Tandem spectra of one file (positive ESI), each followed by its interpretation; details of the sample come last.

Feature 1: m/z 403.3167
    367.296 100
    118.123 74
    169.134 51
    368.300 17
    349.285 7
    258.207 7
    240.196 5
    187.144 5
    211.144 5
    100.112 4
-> C21H43N2O5+; most likely C21H42N2O5 as [M+H]+. No structure assigned. Eluted at 380 s.
Annotated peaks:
100.112 C6H14N+
118.123 C6H16NO+
169.134 C9H17N2O+
187.144 C9H19N2O2+
211.144 C11H19N2O2+ (C10H24O3 lost)
240.196 C14H26NO2+ (C7H17NO3 lost)
258.207 C14H28NO3+ (C7H15NO2 lost)
349.285 C21H37N2O2+ (3 H2O lost)
367.296 C21H39N2O3+ (2 H2O lost)
Chance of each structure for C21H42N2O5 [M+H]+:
CCCCCCCCCC(O)CC(=O)NC(CO)C(=O)NC(CO)CC(C)C (in silico): 0.15
other: 0.85

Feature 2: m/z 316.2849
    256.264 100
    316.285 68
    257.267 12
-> The ion is C18H38NO3+. Eluted at 381 s.
Annotated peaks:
256.264 C16H34NO+ (C2H4O2 lost)
316.285 C18H38NO3+ (precursor)

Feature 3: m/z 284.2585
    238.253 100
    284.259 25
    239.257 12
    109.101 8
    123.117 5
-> C17H34NO2+; most likely C17H33NO2 as [M+H]+. No structure assigned. Eluted at 386 s.
Annotated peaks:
109.101 C8H13+ (C9H21NO2 lost)
123.117 C9H15+ (C8H19NO2 lost)
238.253 C16H32N+ (CH2O2 lost)
284.259 C17H34NO2+ (precursor)
Chance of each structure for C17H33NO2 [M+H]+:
CCCCCCCCCCCC1CCCC(C(=O)O)N1 (in silico): 0.09
CCCCCCC=CCCCCCCCC(N)C(=O)O (in silico): 0.08
5-dodecylpyrrolidine-2-carboxylic acid, CCCCCCCCCCCCC1CCC(C(=O)O)N1: 0.08
other: 0.75

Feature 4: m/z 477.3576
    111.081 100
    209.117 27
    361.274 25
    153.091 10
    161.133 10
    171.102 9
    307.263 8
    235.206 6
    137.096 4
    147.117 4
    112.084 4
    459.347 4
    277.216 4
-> Best ion formula, uncertain: C29H49O5+. Eluted at 395 s.
Annotated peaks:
111.081 C7H11O+
137.096 C9H13O+
147.117 C11H15+
153.091 C9H13O2+
161.133 C12H17+
171.102 C9H15O3+
209.117 C12H17O3+
235.206 C16H27O+
277.216 C18H29O2+
307.263 C20H35O2+ (C9H14O3 lost)
361.274 C23H37O3+ (C6H12O2 lost)
459.347 C29H47O4+ (H2O lost)

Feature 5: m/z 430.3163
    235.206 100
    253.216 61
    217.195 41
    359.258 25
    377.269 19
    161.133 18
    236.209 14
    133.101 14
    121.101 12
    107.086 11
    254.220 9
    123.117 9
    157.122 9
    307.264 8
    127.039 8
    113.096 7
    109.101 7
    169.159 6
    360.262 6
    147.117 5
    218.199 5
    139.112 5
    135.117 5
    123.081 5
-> C23H44NO6+; most likely C23H40O6 as [M+NH4]+. No structure assigned. Eluted at 399 s.
Annotated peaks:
107.086 C8H11+
109.101 C8H13+
113.096 C7H13O+
121.101 C9H13+
123.081 C8H11O+
123.117 C9H15+
127.039 C6H7O3+
133.101 C10H13+
135.117 C10H15+
139.112 C9H15O+
147.117 C11H15+
157.122 C9H17O2+
161.133 C12H17+
169.159 C11H21O+
217.195 C16H25+
235.206 C16H27O+ (C7H17NO5 lost)
253.216 C16H29O2+ (C7H15NO4 lost)
307.264 C20H35O2+ (C3H9NO4 lost)
359.258 C23H35O3+ (H9NO3 lost)
377.269 C23H37O4+ (2 H2O + NH3 lost)

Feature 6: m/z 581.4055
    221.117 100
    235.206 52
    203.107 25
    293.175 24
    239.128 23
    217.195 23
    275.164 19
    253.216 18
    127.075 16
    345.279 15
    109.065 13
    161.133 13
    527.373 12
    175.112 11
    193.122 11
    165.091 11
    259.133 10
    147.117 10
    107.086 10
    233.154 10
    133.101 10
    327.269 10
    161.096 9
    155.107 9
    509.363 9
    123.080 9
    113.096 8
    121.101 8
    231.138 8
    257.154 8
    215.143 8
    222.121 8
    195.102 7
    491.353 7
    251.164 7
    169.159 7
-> The ion is C33H57O8+. Eluted at 403 s.
Annotated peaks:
107.086 C8H11+
109.065 C7H9O+
113.096 C7H13O+
121.101 C9H13+
123.080 C8H11O+
127.075 C7H11O2+
133.101 C10H13+
147.117 C11H15+
155.107 C9H15O2+
161.096 C11H13O+
161.133 C12H17+
165.091 C10H13O2+
169.159 C11H21O+
175.112 C12H15O+
193.122 C12H17O2+
195.102 C11H15O3+
203.107 C13H15O2+
215.143 C15H19O+
217.195 C16H25+
221.117 C13H17O3+
231.138 C15H19O2+
233.154 C15H21O2+
235.206 C16H27O+
239.128 C13H19O4+
251.164 C15H23O3+
253.216 C16H29O2+
257.154 C17H21O2+
259.133 C16H19O3+
275.164 C17H23O3+
293.175 C17H25O4+
327.269 C23H35O+
345.279 C23H37O2+
491.353 C33H47O3+ (H10O5 lost)
509.363 C33H49O4+ (H8O4 lost)
527.373 C33H51O5+ (3 H2O lost)

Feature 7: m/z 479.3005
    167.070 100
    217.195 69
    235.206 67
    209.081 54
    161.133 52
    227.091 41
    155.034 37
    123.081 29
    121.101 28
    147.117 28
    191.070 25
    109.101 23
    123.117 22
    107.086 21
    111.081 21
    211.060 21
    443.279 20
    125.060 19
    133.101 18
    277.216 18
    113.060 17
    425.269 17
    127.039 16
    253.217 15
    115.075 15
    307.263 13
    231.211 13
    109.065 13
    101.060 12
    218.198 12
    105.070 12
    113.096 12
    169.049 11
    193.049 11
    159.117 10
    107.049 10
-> The ion is C27H43O7+. Eluted at 406 s.
Annotated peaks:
101.060 C5H9O2+
105.070 C8H9+
107.049 C7H7O+
107.086 C8H11+
109.065 C7H9O+
109.101 C8H13+
111.081 C7H11O+
113.060 C6H9O2+
113.096 C7H13O+
115.075 C6H11O2+
121.101 C9H13+
123.081 C8H11O+
123.117 C9H15+
125.060 C7H9O2+
127.039 C6H7O3+
133.101 C10H13+
147.117 C11H15+
155.034 C7H7O4+
159.117 C12H15+
161.133 C12H17+
167.070 C9H11O3+
169.049 C8H9O4+
191.070 C11H11O3+
193.049 C10H9O4+
209.081 C11H13O4+
211.060 C10H11O5+
217.195 C16H25+
227.091 C11H15O5+
231.211 C17H27+
235.206 C16H27O+
253.217 C16H29O2+
277.216 C18H29O2+
307.263 C20H35O2+ (C7H8O5 lost)
425.269 C27H37O4+ (3 H2O lost)
443.279 C27H39O5+ (2 H2O lost)

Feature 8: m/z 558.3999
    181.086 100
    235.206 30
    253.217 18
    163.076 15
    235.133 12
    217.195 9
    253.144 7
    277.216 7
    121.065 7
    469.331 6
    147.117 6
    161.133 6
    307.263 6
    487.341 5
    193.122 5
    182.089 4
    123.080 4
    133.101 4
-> C30H56NO8+; most likely C30H52O8 as [M+NH4]+. No structure assigned. Eluted at 406 s.
Annotated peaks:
121.065 C8H9O+
123.080 C8H11O+
133.101 C10H13+
147.117 C11H15+
161.133 C12H17+
163.076 C10H11O2+
181.086 C10H13O3+
193.122 C12H17O2+
217.195 C16H25+
235.133 C14H19O3+
235.206 C16H27O+
253.144 C14H21O4+
253.217 C16H29O2+
277.216 C18H29O2+
307.263 C20H35O2+
469.331 C30H45O4+ (H11NO4 lost)
487.341 C30H47O5+ (H9NO3 lost)

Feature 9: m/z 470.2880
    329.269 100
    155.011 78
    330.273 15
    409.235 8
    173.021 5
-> The ion is C21H45NO8P+. Likely class: Glycerophospholipids. Eluted at 408 s.
Annotated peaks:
155.011 C3H8O5P+
173.021 C3H10O6P+
329.269 C19H37O4+ (C2H8NO4P lost)
409.235 C19H38O7P+ (C2H7NO lost)

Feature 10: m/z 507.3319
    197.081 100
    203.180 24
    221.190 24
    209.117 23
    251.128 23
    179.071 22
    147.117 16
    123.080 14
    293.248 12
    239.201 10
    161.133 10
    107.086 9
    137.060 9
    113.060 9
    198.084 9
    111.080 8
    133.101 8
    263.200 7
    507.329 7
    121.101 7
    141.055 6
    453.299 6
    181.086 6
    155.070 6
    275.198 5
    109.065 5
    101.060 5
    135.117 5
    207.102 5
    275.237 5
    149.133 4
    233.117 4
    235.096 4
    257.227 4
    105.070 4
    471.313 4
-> The ion is C29H47O7+. Eluted at 408 s.
Annotated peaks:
101.060 C5H9O2+
105.070 C8H9+
107.086 C8H11+
109.065 C7H9O+
111.080 C7H11O+
113.060 C6H9O2+
121.101 C9H13+
123.080 C8H11O+
133.101 C10H13+
135.117 C10H15+
137.060 C8H9O2+
141.055 C7H9O3+
147.117 C11H15+
149.133 C11H17+
155.070 C8H11O3+
161.133 C12H17+
179.071 C10H11O3+
181.086 C10H13O3+
197.081 C10H13O4+
203.180 C15H23+
207.102 C12H15O3+
209.117 C12H17O3+
221.190 C15H25O+
233.117 C14H17O3+
235.096 C13H15O4+
239.201 C15H27O2+
251.128 C14H19O4+
257.227 C19H29+
263.200 C17H27O2+
275.237 C19H31O+
293.248 C19H33O2+
453.299 C29H41O4+ (3 H2O lost)
507.329 C29H47O7+ (precursor)

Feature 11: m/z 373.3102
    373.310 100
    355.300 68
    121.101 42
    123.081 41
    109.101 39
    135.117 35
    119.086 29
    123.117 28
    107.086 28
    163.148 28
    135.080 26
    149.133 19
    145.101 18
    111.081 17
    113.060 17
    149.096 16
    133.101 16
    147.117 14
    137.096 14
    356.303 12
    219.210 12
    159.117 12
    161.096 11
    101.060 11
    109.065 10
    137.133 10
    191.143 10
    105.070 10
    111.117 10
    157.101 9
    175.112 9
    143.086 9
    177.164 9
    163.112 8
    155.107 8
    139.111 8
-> C25H41O2+; most likely C25H40O2 as [M+H]+. No structure assigned. Eluted at 409 s.
Annotated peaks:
101.060 C5H9O2+
105.070 C8H9+
107.086 C8H11+
109.065 C7H9O+
109.101 C8H13+
111.081 C7H11O+
111.117 C8H15+
113.060 C6H9O2+
119.086 C9H11+
121.101 C9H13+
123.081 C8H11O+
123.117 C9H15+
133.101 C10H13+
135.080 C9H11O+
135.117 C10H15+
137.096 C9H13O+
137.133 C10H17+
139.111 C9H15O+
143.086 C11H11+
145.101 C11H13+
147.117 C11H15+
149.096 C10H13O+
149.133 C11H17+
155.107 C9H15O2+
157.101 C12H13+
159.117 C12H15+
161.096 C11H13O+
163.112 C11H15O+
163.148 C12H19+
175.112 C12H15O+ (C13H26O lost)
177.164 C13H21+ (C12H20O2 lost)
191.143 C13H19O+ (C12H22O lost)
219.210 C16H27+ (C9H14O2 lost)
355.300 C25H39O+ (H2O lost)
373.310 C25H41O2+ (precursor)

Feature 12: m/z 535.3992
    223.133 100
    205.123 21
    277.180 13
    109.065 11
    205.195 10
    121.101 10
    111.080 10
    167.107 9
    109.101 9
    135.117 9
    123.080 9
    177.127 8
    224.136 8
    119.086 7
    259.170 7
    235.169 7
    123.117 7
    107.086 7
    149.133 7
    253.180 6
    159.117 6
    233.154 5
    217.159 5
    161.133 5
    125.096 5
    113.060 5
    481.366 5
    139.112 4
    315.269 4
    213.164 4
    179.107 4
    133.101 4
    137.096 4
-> The ion is C32H55O6+. Eluted at 410 s.
Annotated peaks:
107.086 C8H11+
109.065 C7H9O+
109.101 C8H13+
111.080 C7H11O+
113.060 C6H9O2+
119.086 C9H11+
121.101 C9H13+
123.080 C8H11O+
123.117 C9H15+
125.096 C8H13O+
133.101 C10H13+
135.117 C10H15+
137.096 C9H13O+
139.112 C9H15O+
149.133 C11H17+
159.117 C12H15+
161.133 C12H17+
167.107 C10H15O2+
177.127 C12H17O+
179.107 C11H15O2+
205.123 C13H17O2+
205.195 C15H25+
213.164 C16H21+
217.159 C15H21O+
223.133 C13H19O3+
233.154 C15H21O2+
235.169 C15H23O2+
253.180 C15H25O3+
259.170 C17H23O2+
277.180 C17H25O3+
315.269 C22H35O+

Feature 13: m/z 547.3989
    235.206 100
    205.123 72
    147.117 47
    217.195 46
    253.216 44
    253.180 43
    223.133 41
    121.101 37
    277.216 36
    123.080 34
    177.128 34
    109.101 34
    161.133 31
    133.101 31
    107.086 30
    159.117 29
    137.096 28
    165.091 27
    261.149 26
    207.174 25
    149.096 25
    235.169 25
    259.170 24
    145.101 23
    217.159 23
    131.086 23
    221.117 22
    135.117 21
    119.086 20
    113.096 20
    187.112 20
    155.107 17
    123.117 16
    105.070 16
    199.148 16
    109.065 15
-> The ion is C33H55O6+. Eluted at 411 s.
Annotated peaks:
105.070 C8H9+
107.086 C8H11+
109.065 C7H9O+
109.101 C8H13+
113.096 C7H13O+
119.086 C9H11+
121.101 C9H13+
123.080 C8H11O+
123.117 C9H15+
131.086 C10H11+
133.101 C10H13+
135.117 C10H15+
137.096 C9H13O+
145.101 C11H13+
147.117 C11H15+
149.096 C10H13O+
155.107 C9H15O2+
159.117 C12H15+
161.133 C12H17+
165.091 C10H13O2+
177.128 C12H17O+
187.112 C13H15O+
199.148 C15H19+
205.123 C13H17O2+
207.174 C14H23O+
217.159 C15H21O+
217.195 C16H25+
221.117 C13H17O3+
223.133 C13H19O3+
235.169 C15H23O2+
235.206 C16H27O+
253.180 C15H25O3+
253.216 C16H29O2+
259.170 C17H23O2+
261.149 C16H21O3+
277.216 C18H29O2+
Chance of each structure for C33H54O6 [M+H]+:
CC(=O)C(C)CC(C)C=CCC(C)C=CCCC=C(C)CCC(=O)CC(O)C(C)C1OC(=O)C(C)C(O)C1C: 0.10
other: 0.90

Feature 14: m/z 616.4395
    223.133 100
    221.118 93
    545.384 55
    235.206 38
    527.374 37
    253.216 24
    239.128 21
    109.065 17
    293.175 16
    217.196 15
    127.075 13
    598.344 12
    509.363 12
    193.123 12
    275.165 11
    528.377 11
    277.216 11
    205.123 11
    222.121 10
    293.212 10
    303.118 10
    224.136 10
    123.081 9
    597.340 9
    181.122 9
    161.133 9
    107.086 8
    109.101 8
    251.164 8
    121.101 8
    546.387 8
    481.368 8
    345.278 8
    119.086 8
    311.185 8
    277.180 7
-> C33H62NO9+; most likely C33H58O9 as [M+NH4]+. No structure assigned. Eluted at 412 s.
Annotated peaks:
107.086 C8H11+
109.065 C7H9O+
109.101 C8H13+
119.086 C9H11+
121.101 C9H13+
123.081 C8H11O+
127.075 C7H11O2+
161.133 C12H17+
181.122 C11H17O2+
193.123 C12H17O2+
205.123 C13H17O2+
217.196 C16H25+
221.118 C13H17O3+
223.133 C13H19O3+
235.206 C16H27O+
239.128 C13H19O4+
251.164 C15H23O3+
253.216 C16H29O2+
275.165 C17H23O3+
277.180 C17H25O3+
277.216 C18H29O2+
293.175 C17H25O4+
293.212 C18H29O3+
311.185 C17H27O5+
481.368 C32H49O3+ (CH13NO6 lost)
527.374 C33H51O5+ (H11NO4 lost)
545.384 C33H53O6+ (H9NO3 lost)

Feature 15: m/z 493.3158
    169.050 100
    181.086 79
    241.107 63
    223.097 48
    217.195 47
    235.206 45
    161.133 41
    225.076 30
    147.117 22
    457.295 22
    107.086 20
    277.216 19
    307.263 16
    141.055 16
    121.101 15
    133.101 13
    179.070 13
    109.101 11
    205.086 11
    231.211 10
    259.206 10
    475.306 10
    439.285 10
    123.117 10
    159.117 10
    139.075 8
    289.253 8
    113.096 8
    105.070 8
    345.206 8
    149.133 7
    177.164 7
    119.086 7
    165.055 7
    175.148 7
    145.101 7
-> The ion is C28H45O7+. Eluted at 415 s.
Annotated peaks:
105.070 C8H9+
107.086 C8H11+
109.101 C8H13+
113.096 C7H13O+
119.086 C9H11+
121.101 C9H13+
123.117 C9H15+
133.101 C10H13+
139.075 C8H11O2+
141.055 C7H9O3+
145.101 C11H13+
147.117 C11H15+
149.133 C11H17+
159.117 C12H15+
161.133 C12H17+
165.055 C9H9O3+
169.050 C8H9O4+
175.148 C13H19+
177.164 C13H21+
179.070 C10H11O3+
181.086 C10H13O3+
205.086 C12H13O3+
217.195 C16H25+
223.097 C12H15O4+
225.076 C11H13O5+
231.211 C17H27+
235.206 C16H27O+
241.107 C12H17O5+
259.206 C18H27O+
277.216 C18H29O2+
289.253 C20H33O+
307.263 C20H35O2+ (C8H10O5 lost)
345.206 C21H29O4+ (C7H16O3 lost)
439.285 C28H39O4+ (3 H2O lost)
457.295 C28H41O5+ (2 H2O lost)
475.306 C28H43O6+ (H2O lost)

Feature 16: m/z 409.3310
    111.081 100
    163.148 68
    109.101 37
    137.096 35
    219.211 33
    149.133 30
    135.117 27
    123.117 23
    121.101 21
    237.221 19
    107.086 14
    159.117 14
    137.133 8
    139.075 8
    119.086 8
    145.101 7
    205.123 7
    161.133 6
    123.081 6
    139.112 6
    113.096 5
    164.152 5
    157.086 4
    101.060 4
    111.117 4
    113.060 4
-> The ion is C25H45O4+. Eluted at 415 s.
Annotated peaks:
101.060 C5H9O2+
107.086 C8H11+
109.101 C8H13+
111.081 C7H11O+
111.117 C8H15+
113.060 C6H9O2+
113.096 C7H13O+
119.086 C9H11+
121.101 C9H13+
123.081 C8H11O+
123.117 C9H15+
135.117 C10H15+
137.096 C9H13O+
137.133 C10H17+
139.075 C8H11O2+
139.112 C9H15O+
145.101 C11H13+
149.133 C11H17+
157.086 C8H13O3+
159.117 C12H15+
161.133 C12H17+
163.148 C12H19+
205.123 C13H17O2+
219.211 C16H27+ (C9H18O4 lost)
237.221 C16H29O+ (C9H16O3 lost)

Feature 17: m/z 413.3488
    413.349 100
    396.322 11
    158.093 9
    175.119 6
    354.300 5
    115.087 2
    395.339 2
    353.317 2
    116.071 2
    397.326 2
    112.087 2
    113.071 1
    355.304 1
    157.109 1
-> C22H45N4O3+; most likely C22H44N4O3 as [M+H]+. No structure assigned. Eluted at 417 s.
Annotated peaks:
112.087 C5H10N3+
113.071 C5H9N2O+
115.087 C5H11N2O+
116.071 C5H10NO2+
157.109 C6H13N4O+
158.093 C6H12N3O2+
175.119 C6H15N4O2+
353.317 C21H41N2O2+ (CH4N2O lost)
354.300 C21H40NO3+ (CH5N3 lost)
395.339 C22H43N4O2+ (H2O lost)
396.322 C22H42N3O3+ (NH3 lost)
413.349 C22H45N4O3+ (precursor)
Chance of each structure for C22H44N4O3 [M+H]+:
C16:0 N-Acyl Arginine, CCCCCCCCCCCCCCCC(=O)NC(CCCN=C(N)N)C(=O)O: 0.16
other: 0.84

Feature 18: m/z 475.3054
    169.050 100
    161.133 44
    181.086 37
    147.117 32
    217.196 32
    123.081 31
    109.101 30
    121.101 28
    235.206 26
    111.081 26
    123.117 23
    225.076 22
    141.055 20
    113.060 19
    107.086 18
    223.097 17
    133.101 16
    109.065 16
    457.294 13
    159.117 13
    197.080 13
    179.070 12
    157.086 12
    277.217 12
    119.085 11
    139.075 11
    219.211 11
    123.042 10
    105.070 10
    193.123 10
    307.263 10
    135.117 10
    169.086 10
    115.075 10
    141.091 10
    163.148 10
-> The ion is C28H43O6+. Eluted at 417 s.
Annotated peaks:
105.070 C8H9+
107.086 C8H11+
109.065 C7H9O+
109.101 C8H13+
111.081 C7H11O+
113.060 C6H9O2+
115.075 C6H11O2+
119.085 C9H11+
121.101 C9H13+
123.081 C8H11O+
123.117 C9H15+
133.101 C10H13+
135.117 C10H15+
139.075 C8H11O2+
141.055 C7H9O3+
141.091 C8H13O2+
147.117 C11H15+
157.086 C8H13O3+
159.117 C12H15+
161.133 C12H17+
163.148 C12H19+
169.050 C8H9O4+
169.086 C9H13O3+
179.070 C10H11O3+
181.086 C10H13O3+
193.123 C12H17O2+
197.080 C10H13O4+
217.196 C16H25+
219.211 C16H27+
223.097 C12H15O4+
225.076 C11H13O5+
235.206 C16H27O+
277.217 C18H29O2+ (C10H14O4 lost)
307.263 C20H35O2+ (C8H8O4 lost)
457.294 C28H41O5+ (H2O lost)

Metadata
Organism: Variovorax sp. YR750
Instrument: Q Exactive
Study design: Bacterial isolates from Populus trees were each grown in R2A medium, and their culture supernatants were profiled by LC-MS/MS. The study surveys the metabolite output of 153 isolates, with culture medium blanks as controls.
This injection: method: C18 reverse phase, positive mode, Q Exactive; strain: Variovorax sp. YR750; extract: methanol-water (1:1); medium: R2A; material: culture supernatant
Study: Populus trees 153 microbial isolates
MassIVE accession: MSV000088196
